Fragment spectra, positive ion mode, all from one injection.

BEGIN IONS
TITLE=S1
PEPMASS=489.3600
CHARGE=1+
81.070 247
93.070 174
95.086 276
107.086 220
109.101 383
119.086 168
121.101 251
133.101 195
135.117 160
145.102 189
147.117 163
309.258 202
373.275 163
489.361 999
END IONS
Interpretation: Ion formula C30H49O5+; adduct and structure open. Confidence 0.99. Eluted at 283 s.
Peak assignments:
  m/z 489.361 C30H49O5+ (precursor)
  m/z 373.275 C24H37O3+
  m/z 309.258 C23H33+
  m/z 147.117 C11H15+
  m/z 145.102 C11H13+
  m/z 135.117 C10H15+
  m/z 133.101 C10H13+
  m/z 121.101 C9H13+
  m/z 119.086 C9H11+
  m/z 109.101 C8H13+
  m/z 107.086 C8H11+
  m/z 95.086 C7H11+
  m/z 93.070 C7H9+
  m/z 81.070 C6H9+

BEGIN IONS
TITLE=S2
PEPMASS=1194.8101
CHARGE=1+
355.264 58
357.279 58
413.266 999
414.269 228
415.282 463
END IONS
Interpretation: Not annotated. Eluted at 279 s.

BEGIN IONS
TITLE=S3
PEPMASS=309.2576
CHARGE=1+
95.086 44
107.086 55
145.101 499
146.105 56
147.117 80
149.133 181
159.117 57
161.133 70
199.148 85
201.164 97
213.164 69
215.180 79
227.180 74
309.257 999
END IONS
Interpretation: Ion formula C23H33+; adduct and structure open. Possibly formed in the source. Confidence 0.92. Eluted at 284 s.
Peak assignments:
  m/z 309.257 C23H33+ (precursor)
  m/z 227.180 C17H23+
  m/z 215.180 C16H23+
  m/z 213.164 C16H21+
  m/z 201.164 C15H21+
  m/z 199.148 C15H19+
  m/z 161.133 C12H17+
  m/z 159.117 C12H15+
  m/z 149.133 C11H17+
  m/z 147.117 C11H15+
  m/z 145.101 C11H13+
  m/z 107.086 C8H11+
  m/z 95.086 C7H11+

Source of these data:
Sample origin: Rattus norvegicus
Acquired on: Q Exactive
Preparation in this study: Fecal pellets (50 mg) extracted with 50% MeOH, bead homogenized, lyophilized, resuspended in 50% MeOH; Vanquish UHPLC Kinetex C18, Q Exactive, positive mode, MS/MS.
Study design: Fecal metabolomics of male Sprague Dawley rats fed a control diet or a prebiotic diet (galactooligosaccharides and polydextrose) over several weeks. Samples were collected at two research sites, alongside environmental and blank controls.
Sample: material: feces
Data set: ONR RatStudy
